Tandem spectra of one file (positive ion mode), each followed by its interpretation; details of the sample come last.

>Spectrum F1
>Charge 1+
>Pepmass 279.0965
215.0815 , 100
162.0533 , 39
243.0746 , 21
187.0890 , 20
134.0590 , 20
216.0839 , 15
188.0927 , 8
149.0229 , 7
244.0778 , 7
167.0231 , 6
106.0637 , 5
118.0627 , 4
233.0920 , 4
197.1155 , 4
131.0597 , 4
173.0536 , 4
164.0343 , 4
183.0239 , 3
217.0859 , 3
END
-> C13H15N2O5+; most likely C13H14N2O5 as [M+H]+. No structure assigned. Retention 2.2 min.
Peak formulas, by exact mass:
- 106.0637 = C7H8N+
- 134.0590 = C8H8NO+
- 149.0229 = C8H5O3+
- 162.0533 = C9H8NO2+
- 215.0815 = C12H11N2O2+ (loss of CH2O2 + H2O)
- 233.0920 = C12H13N2O3+ (loss of CH2O2)
- 243.0746 = C13H11N2O3+ (loss of 2 H2O)

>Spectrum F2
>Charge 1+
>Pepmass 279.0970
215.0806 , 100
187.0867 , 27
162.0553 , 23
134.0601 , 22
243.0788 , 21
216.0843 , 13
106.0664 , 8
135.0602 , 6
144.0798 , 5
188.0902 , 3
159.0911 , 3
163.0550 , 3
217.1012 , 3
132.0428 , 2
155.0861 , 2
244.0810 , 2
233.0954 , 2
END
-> C13H15N2O5+; most likely C13H14N2O5 as [M+H]+. No structure assigned. Retention 2.3 min.
Peak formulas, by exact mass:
- 134.0601 = C8H8NO+
- 144.0798 = C10H10N+
- 162.0553 = C9H8NO2+
- 187.0867 = C11H11N2O+ (loss of C2H4O4)
- 215.0806 = C12H11N2O2+ (loss of CH2O2 + H2O)

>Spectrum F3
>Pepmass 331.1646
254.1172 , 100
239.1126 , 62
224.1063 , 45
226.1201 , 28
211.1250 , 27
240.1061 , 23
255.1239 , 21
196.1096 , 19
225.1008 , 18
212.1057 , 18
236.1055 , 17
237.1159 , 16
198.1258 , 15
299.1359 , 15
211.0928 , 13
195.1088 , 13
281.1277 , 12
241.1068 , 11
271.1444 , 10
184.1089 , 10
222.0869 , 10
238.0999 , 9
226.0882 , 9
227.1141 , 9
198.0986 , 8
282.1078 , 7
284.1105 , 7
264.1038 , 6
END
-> Unknown. Retention 2.6 min.

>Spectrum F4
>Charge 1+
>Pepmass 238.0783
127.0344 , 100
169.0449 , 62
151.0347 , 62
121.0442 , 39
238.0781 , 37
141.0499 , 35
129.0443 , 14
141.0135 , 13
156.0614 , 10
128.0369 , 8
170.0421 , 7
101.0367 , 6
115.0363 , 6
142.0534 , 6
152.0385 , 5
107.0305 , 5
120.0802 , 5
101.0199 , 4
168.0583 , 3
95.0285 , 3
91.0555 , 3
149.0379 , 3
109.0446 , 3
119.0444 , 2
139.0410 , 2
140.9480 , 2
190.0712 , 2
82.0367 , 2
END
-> Ion formula C11H10F2N3O+; adduct and structure open. Likely class: Benzene and substituted derivatives. Retention 3.0 min.
Peak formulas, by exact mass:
- 107.0305 = C4H5F2O+
- 120.0802 = C8H10N+
- 121.0442 = C8H6F+
- 127.0344 = C7H5F2+
- 141.0499 = C8H7F2+ (loss of C3H3N3O)
- 151.0347 = C9H5F2+ (loss of C2H5N3O)
- 156.0614 = C8H8F2N+ (loss of C3H2N2O)
- 169.0449 = C9H7F2O+ (loss of C2H3N3)
- 238.0781 = C11H10F2N3O+ precursor

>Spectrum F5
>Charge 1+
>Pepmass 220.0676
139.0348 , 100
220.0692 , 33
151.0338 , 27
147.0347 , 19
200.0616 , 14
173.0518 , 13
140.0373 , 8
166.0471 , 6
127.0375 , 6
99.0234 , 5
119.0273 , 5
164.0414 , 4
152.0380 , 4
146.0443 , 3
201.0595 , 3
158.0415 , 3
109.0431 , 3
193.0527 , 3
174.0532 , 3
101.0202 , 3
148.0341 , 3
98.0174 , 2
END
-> Ion formula C11H8F2N3+; adduct and structure open. Retention 3.1 min.
Peak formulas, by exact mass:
- 139.0348 = C8H5F2+ (loss of C3H3N3)
- 147.0347 = C8H4FN2+ (loss of C3H4FN)
- 151.0338 = C9H5F2+ (loss of C2H3N3)
- 200.0616 = C11H7FN3+ (loss of HF)
- 220.0692 = C11H8F2N3+ precursor

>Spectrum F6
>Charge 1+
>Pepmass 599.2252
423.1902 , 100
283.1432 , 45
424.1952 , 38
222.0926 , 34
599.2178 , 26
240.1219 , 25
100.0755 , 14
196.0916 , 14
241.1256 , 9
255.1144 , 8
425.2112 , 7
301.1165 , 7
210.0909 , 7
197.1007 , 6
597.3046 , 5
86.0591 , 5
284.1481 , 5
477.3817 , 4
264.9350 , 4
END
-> C30H35N2O11+; most likely C30H34N2O11 as [M+H]+. No structure assigned. Retention 3.6 min.
Peak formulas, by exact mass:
- 86.0591 = C4H8NO+
- 100.0755 = C5H10NO+
- 197.1007 = C7H17O6+
- 210.0909 = C14H12NO+
- 240.1219 = C12H18NO4+
- 255.1144 = C20H15+
- 283.1432 = C17H19N2O2+
- 301.1165 = C16H17N2O4+
- 423.1902 = C24H27N2O5+
- 599.2178 = C30H35N2O11+ precursor
Chance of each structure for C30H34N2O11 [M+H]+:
- COc1cc(OC2OC(C(=O)O)C(O)C(O)C2O)ccc1OCCNCC(O)COc1cccc2[nH]c3ccccc3c12 (in silico): 0.05
- COc1ccc(OC2OC(C(=O)O)C(O)C(O)C2O)cc1OCCNCC(O)COc1cccc2[nH]c3ccccc3c12 (in silico): 0.03
- COc1ccc(O)cc1OCCNCC(COc1cccc2[nH]c3ccccc3c12)OC1OC(C(=O)O)C(O)C(O)C1O (in silico): 0.03
- not listed: 0.89

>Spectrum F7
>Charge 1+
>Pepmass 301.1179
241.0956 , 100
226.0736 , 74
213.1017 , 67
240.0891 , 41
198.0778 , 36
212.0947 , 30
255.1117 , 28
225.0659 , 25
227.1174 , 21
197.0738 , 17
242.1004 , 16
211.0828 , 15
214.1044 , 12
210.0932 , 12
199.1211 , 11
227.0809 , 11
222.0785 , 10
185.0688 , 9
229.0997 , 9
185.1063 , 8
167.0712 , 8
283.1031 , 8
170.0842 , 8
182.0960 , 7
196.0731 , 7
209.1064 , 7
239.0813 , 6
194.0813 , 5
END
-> Ion formula C16H17N2O4+; adduct and structure open. Retention 3.8 min.
Peak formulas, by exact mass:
- 182.0960 = C13H12N+
- 185.1063 = C12H13N2+
- 194.0813 = C10H12NO3+
- 198.0778 = C12H10N2O+•
- 199.1211 = C13H15N2+
- 209.1064 = C14H13N2+ (loss of C2H4O4)
- 211.0828 = C10H13NO4+•
- 212.0947 = C13H12N2O+•
- 213.1017 = C13H13N2O+ (loss of C3H4O3)
- 225.0659 = C13H9N2O2+ (loss of C3H8O2)
- 226.0736 = C13H10N2O2+•
- 227.0809 = C13H11N2O2+ (loss of C3H6O2)
- 227.1174 = C14H15N2O+ (loss of C2H2O3)
- 239.0813 = C14H11N2O2+ (loss of C2H6O2)
- 240.0891 = C14H12N2O2+•
- 241.0956 = C14H13N2O2+ (loss of C2H4O2)
- 255.1117 = C15H15N2O2+ (loss of CH2O2)

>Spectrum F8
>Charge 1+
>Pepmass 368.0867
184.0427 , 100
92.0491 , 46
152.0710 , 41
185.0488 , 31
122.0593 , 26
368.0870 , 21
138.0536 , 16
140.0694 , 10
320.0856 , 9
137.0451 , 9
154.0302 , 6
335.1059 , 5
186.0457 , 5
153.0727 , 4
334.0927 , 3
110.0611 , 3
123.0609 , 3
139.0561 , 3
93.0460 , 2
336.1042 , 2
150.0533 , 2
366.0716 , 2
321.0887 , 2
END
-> C16H15F2N3O3S, seen as [M+H]+. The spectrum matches Pantoprazole sulfide, c12ccc(OC(F)F)cc1nc(SCc1nccc(OC)c1OC)[nH]2 (MSI level 2). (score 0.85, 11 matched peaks). Retention 4.0 min.
Peak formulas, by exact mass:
- 92.0491 = C6H6N+
- 122.0593 = C7H8NO+
- 138.0536 = C7H8NO2+ (*c1nccc(OC)c1OC)
- 368.0870 = C16H16F2N3O3S+ precursor

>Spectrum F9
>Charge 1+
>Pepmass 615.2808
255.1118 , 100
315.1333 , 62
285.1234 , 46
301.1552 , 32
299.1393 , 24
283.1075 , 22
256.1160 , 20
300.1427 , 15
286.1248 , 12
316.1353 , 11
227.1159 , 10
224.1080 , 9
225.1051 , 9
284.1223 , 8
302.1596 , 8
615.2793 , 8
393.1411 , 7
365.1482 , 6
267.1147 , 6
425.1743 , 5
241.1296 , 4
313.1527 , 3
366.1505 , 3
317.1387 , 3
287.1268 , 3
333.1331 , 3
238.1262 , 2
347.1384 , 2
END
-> C34H39N4O7+; most likely C34H38N4O7 as [M+H]+. No structure assigned. Retention 4.1 min.
Peak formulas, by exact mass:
- 227.1159 = C14H15N2O+
- 255.1118 = C15H15N2O2+
- 267.1147 = C21H15+
- 283.1075 = C16H15N2O3+
- 284.1223 = C12H18N3O5+
- 285.1234 = C16H17N2O3+
- 299.1393 = C17H19N2O3+
- 300.1427 = C14H22NO6+
- 301.1552 = C17H21N2O3+
- 315.1333 = C17H19N2O4+
- 365.1482 = C21H21N2O4+
- 425.1743 = C28H25O4+
- 615.2793 = C34H39N4O7+ precursor

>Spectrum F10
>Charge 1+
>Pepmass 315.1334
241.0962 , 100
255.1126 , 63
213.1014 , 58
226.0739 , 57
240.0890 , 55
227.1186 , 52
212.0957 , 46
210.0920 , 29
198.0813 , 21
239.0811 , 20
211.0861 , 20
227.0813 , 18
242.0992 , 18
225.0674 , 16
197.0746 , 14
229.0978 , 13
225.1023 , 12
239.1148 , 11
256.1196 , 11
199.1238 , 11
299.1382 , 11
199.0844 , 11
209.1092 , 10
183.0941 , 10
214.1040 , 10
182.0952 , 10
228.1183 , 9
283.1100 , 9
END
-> C17H19N2O4+; most likely C17H18N2O4 as [M+H]+. No structure assigned. Retention 4.3 min.
Peak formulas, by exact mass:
- 182.0952 = C13H12N+
- 199.0844 = C9H13NO4+•
- 211.0861 = C13H11N2O+
- 213.1014 = C13H13N2O+
- 225.1023 = C14H13N2O+ (loss of C3H6O3)
- 226.0739 = C13H10N2O2+•
- 227.0813 = C13H11N2O2+ (loss of C4H8O2)
- 229.0978 = C13H13N2O2+ (loss of C4H6O2)
- 239.0811 = C14H11N2O2+ (loss of C3H8O2)
- 240.0890 = C14H12N2O2+•
- 241.0962 = C14H13N2O2+ (loss of C3H6O2)
- 255.1126 = C15H15N2O2+ (loss of C2H4O2)
- 256.1196 = C15H16N2O2+•

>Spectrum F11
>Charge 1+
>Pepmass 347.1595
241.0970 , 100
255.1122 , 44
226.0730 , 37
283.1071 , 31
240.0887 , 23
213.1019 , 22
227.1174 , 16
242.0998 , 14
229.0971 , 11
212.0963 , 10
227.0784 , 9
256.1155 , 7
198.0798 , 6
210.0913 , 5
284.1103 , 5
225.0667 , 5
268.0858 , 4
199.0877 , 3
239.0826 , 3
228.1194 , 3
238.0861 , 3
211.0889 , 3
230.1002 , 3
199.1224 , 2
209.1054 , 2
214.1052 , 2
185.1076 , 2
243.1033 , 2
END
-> C18H23N2O5+; most likely C18H22N2O5 as [M+H]+. No structure assigned. Retention 4.3 min.
Peak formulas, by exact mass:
- 210.0913 = C14H12NO+
- 213.1019 = C13H13N2O+
- 226.0730 = C13H10N2O2+•
- 227.1174 = C14H15N2O+
- 229.0971 = C13H13N2O2+
- 240.0887 = C14H12N2O2+•
- 241.0970 = C14H13N2O2+
- 255.1122 = C15H15N2O2+ (loss of C3H8O3)
- 283.1071 = C16H15N2O3+ (loss of C2H8O2)

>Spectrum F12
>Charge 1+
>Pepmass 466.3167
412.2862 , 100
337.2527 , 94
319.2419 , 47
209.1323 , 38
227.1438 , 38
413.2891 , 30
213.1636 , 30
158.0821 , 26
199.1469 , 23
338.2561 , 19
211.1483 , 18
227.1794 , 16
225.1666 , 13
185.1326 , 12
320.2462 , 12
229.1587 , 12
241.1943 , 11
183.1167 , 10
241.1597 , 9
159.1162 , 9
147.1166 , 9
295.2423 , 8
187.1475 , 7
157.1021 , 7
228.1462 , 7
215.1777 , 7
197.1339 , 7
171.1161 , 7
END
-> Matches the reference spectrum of glycocholic acid. Formula C26H43NO6, ion [M+H]+, structure CC(CCC(=O)NCC(=O)O)C1CCC2C3C(O)CC4CC(O)CCC4(C)C3CC(O)C12C. (Steroids and steroid derivatives). Retention 4.8 min.
Peak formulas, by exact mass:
- 147.1166 = C11H15+
- 159.1162 = C12H15+
- 171.1161 = C13H15+
- 183.1167 = C14H15+
- 185.1326 = C14H17+
- 187.1475 = C14H19+
- 199.1469 = C15H19+
- 209.1323 = C16H17+
- 211.1483 = C16H19+
- 213.1636 = C16H21+
- 227.1794 = C17H23+
- 229.1587 = C16H21O+
- 241.1943 = C18H25+
- 319.2419 = C24H31+
- 337.2527 = C24H33O+

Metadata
Source: Homo sapiens
Mass spectrometer: maXis
This injection: material: plasma
Dataset: S aureus infection biomarkers
MassIVE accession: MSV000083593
